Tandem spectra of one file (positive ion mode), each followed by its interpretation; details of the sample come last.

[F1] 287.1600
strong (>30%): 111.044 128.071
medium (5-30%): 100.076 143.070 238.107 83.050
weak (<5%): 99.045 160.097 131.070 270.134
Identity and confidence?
Tentative composition C13H23N2O5+. (p = 0.85). Retention 140 s.
Annotated peaks: 238.107 C12H16NO4+ (loss of CH7NO); 143.070 C7H11O3+; 128.071 C6H10NO2+; 111.044 C6H7O2+; 100.076 C5H10NO+; 99.045 C5H7O2+; 83.050 C5H7O+

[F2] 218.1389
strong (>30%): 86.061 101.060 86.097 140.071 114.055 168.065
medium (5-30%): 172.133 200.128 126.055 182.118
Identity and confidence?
The ion is C10H20NO4+. (p = 1.00). Retention 116 s.
Annotated peaks: 200.128 C10H18NO3+ (loss of H2O); 182.118 C10H16NO2+ (loss of 2 H2O); 172.133 C9H18NO2+ (loss of CH2O2); 140.071 C7H10NO2+ (loss of C3H10O2); 114.055 C5H8NO2+; 101.060 C5H9O2+; 86.097 C5H12N+; 86.061 C4H8NO+

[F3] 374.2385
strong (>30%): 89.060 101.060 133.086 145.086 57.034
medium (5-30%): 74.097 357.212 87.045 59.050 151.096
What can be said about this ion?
The ion is C15H36NO9+. Likely class: Glycerolipids. (p = 1.00). Retention 137 s.
Annotated peaks: 357.212 C15H33O9+ (loss of NH3); 151.096 C6H15O4+; 145.086 C7H13O3+; 133.086 C6H13O3+; 101.060 C5H9O2+; 89.060 C4H9O2+; 87.045 C4H7O2+; 59.050 C3H7O+; 57.034 C3H5O+

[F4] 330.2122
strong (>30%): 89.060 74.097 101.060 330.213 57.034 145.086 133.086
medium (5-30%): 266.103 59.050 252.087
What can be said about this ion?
The ion is C13H32NO8+. Likely class: Glycerolipids. (p = 1.00). Retention 116 s.
Annotated peaks: 330.213 precursor; 145.086 C7H13O3+; 133.086 C6H13O3+; 101.060 C5H9O2+; 89.060 C4H9O2+; 59.050 C3H7O+; 57.034 C3H5O+

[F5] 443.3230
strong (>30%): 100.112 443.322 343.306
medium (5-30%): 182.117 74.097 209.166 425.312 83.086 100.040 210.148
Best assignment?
Likely formula C22H42N4O5 ([M+H]+, ion C22H43N4O5+). Likely class: Fatty Acyls. (p = 0.95). Retention 151 s.
Annotated peaks: 443.322 precursor; 210.148 C10H18N4O+•; 209.166 C12H21N2O+; 182.117 C10H16NO2+; 100.112 C6H14N+; 100.040 C4H6NO2+; 83.086 C6H11+; 74.097 C4H12N+
Possible structures for C22H42N4O5 [M+H]+ (probability): NCCCCCCNC(=O)CCCCC(=O)NCCCCCCNC(=O)CCC(=O)O (in silico) (0.15); other (0.85)

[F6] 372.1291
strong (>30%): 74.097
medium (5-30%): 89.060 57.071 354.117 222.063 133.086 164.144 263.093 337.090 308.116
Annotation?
The ion is C16H22NO9+. (p = 0.93). Retention 149 s.
Annotated peaks: 263.093 C14H15O5+; 164.144 C11H18N+; 133.086 C6H13O3+; 89.060 C4H9O2+; 74.097 C4H12N+; 57.071 C4H9+

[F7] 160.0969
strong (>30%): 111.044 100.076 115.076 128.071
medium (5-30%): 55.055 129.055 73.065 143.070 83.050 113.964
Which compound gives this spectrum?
Likely formula C7H13NO3 ([M+H]+, ion C7H14NO3+). Likely class: Fatty Acyls. (p = 0.95). Retention 118 s.
Annotated peaks: 143.070 C7H11O3+ (loss of NH3); 129.055 C6H9O3+ (loss of CH5N); 128.071 C6H10NO2+ (loss of CH4O); 115.076 C6H11O2+ (loss of CH3NO); 111.044 C6H7O2+ (loss of CH7NO); 100.076 C5H10NO+ (loss of C2H4O2); 83.050 C5H7O+ (loss of C2H7NO2); 73.065 C4H9O+ (loss of C3H5NO2); 55.055 C4H7+

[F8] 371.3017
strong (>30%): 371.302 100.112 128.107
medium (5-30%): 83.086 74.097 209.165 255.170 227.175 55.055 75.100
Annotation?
Likely formula C19H38N4O3 ([M+H]+, ion C19H39N4O3+). (p = 0.94). Retention 138 s.
Annotated peaks: 371.302 precursor; 255.170 C13H23N2O3+; 227.175 C12H23N2O2+; 209.165 C12H21N2O+; 128.107 C7H14NO+; 100.112 C6H14N+; 83.086 C6H11+; 74.097 C4H12N+; 55.055 C4H7+
Possible structures for C19H38N4O3 [M+H]+ (probability): NCCCCCCNC(=O)CCCCC(=O)NCCCCCCNC=O (in silico) (0.17); other (0.83)

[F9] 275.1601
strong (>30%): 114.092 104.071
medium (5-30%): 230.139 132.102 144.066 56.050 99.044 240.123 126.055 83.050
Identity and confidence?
Likely formula C12H22N2O5 ([M+H]+, ion C12H23N2O5+). (p = 0.84). Retention 121 s.
Annotated peaks: 230.139 C11H20NO4+ (loss of CH3NO); 144.066 C6H10NO3+; 132.102 C6H14NO2+; 126.055 C6H8NO2+; 114.092 C6H12NO+; 104.071 C4H10NO2+; 99.044 C5H7O2+; 83.050 C5H7O+; 56.050 C3H6N+

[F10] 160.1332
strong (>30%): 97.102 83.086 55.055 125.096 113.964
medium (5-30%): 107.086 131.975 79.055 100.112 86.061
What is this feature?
The ion is C8H18NO2+. (p = 1.00). Retention 148 s.
Annotated peaks: 125.096 C8H13O+ (loss of H2O + NH3); 107.086 C8H11+ (loss of 2 H2O + NH3); 100.112 C6H14N+ (loss of C2H4O2); 97.102 C7H13+ (loss of CH5NO2); 86.061 C4H8NO+ (loss of C4H10O); 83.086 C6H11+ (loss of C2H7NO2); 79.055 C6H7+ (loss of C2H11NO2); 55.055 C4H7+

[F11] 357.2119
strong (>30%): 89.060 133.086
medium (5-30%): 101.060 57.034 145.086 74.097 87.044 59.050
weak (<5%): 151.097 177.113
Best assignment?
Likely formula C15H32O9 ([M+H]+, ion C15H33O9+). (p = 0.98). Retention 138 s.
Annotated peaks: 145.086 C7H13O3+; 133.086 C6H13O3+; 101.060 C5H9O2+; 89.060 C4H9O2+; 87.044 C4H7O2+; 59.050 C3H7O+; 57.034 C3H5O+
Possible structures for C15H32O9 [M+H]+ (probability): 1,3-bis[2-[2-(2-hydroxyethoxy)ethoxy]ethoxy]propan-2-ol, OCCOCCOCCOCC(O)COCCOCCOCCO (0.16); other (0.84)

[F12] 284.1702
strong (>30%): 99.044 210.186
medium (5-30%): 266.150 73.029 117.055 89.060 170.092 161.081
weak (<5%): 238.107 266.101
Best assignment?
The ion is C11H26NO7+. Another ion of the same compound would help confirm this. (p = 0.98). Retention 135 s.
Annotated peaks: 117.055 C5H9O3+; 99.044 C5H7O2+; 89.060 C4H9O2+; 73.029 C3H5O2+

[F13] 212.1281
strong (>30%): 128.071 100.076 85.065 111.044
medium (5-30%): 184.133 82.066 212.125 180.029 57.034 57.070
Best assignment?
Level 3: related to the [M+H-H2O]+ ion of Alaremycin 2, CC(=O)NC(C)C(=O)CCC(=O)O, with +C3H6 (+42.0470 Da). That gives C11H18NO3+. Treat the relationship as a lead only. Retention 118 s.
Annotated peaks: 184.133 C10H18NO2+ (loss of CO); 128.071 C6H10NO2+ (loss of C5H8O); 111.044 C6H7O2+; 100.076 C5H10NO+; 85.065 C5H9O+; 82.066 C5H8N+; 57.070 C4H9+

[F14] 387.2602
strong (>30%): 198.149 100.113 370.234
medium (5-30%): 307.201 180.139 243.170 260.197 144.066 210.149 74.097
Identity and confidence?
Likely formula C18H34N4O5 ([M+H]+, ion C18H35N4O5+). (p = 0.88). Retention 150 s.
Annotated peaks: 370.234 C18H32N3O5+ (loss of NH3); 260.197 C12H26N3O3+; 210.149 C12H20NO2+; 198.149 C11H20NO2+; 180.139 C11H18NO+; 144.066 C6H10NO3+; 100.113 C6H14N+; 74.097 C4H12N+

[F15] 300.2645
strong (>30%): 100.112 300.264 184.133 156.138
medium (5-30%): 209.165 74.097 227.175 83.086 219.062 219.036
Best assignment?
Likely formula C16H33N3O2 ([M+H]+, ion C16H34N3O2+). (p = 0.98). Retention 155 s.
Annotated peaks: 300.264 precursor; 184.133 C10H18NO2+; 156.138 C9H18NO+; 100.112 C6H14N+; 83.086 C6H11+; 74.097 C4H12N+
Possible structures for C16H33N3O2 [M+H]+ (probability): CCCCNC(=O)CCCCC(=O)NCCCCCCN (in silico) (0.17); other (0.83)

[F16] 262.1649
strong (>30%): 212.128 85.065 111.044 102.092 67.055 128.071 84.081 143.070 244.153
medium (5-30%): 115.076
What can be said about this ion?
Likely formula C12H23NO5 ([M+H]+, ion C12H24NO5+). (p = 0.92). Retention 147 s.
Annotated peaks: 212.128 C11H18NO3+ (loss of CH6O2); 143.070 C7H11O3+; 128.071 C6H10NO2+; 115.076 C6H11O2+; 111.044 C6H7O2+; 102.092 C5H12NO+; 85.065 C5H9O+; 84.081 C5H10N+; 67.055 C5H7+

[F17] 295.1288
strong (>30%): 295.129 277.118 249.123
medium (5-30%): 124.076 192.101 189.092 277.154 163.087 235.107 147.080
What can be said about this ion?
The ion is C14H19N2O5+. (p = 0.98). Retention 129 s.
Annotated peaks: 295.129 precursor; 277.118 C14H17N2O4+ (loss of H2O); 249.123 C13H17N2O3+ (loss of CH2O2); 189.092 C12H13O2+; 163.087 C9H11N2O+; 147.080 C10H11O+; 124.076 C7H10NO+

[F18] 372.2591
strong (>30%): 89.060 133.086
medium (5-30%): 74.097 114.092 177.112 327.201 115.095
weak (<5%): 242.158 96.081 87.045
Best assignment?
The ion is C16H38NO8+. Likely class: Organooxygen compounds. (p = 0.99). Retention 153 s.
Annotated peaks: 177.112 C8H17O4+; 133.086 C6H13O3+; 89.060 C4H9O2+

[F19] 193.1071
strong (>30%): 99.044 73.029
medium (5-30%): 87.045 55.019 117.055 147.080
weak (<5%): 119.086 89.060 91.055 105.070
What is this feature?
Likely formula C8H16O5 ([M+H]+, ion C8H17O5+). (p = 0.98). Retention 126 s.
Annotated peaks: 117.055 C5H9O3+ (loss of C3H8O2); 99.044 C5H7O2+ (loss of C3H10O3); 89.060 C4H9O2+; 87.045 C4H7O2+; 73.029 C3H5O2+; 55.019 C3H3O+

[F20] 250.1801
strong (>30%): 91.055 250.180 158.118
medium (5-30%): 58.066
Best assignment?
Likely formula C15H24NO2 ([M]+, ion C15H24NO2+). (p = 0.91). Retention 139 s.
Annotated peaks: 250.180 precursor; 158.118 C8H16NO2+ (loss of C7H8); 91.055 C7H7+; 58.066 C3H8N+
Possible structures (probability): C[N+](C)(CCCCCC(=O)O)Cc1ccccc1 as [M]+ (in silico) (0.21); 8-(benzylamino)octanoic acid, O=C(O)CCCCCCCNCc1ccccc1 as [M+H]+ (0.03); other (0.76)

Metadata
Source given for the study: environmental samples
Acquired on: Q Exactive
Study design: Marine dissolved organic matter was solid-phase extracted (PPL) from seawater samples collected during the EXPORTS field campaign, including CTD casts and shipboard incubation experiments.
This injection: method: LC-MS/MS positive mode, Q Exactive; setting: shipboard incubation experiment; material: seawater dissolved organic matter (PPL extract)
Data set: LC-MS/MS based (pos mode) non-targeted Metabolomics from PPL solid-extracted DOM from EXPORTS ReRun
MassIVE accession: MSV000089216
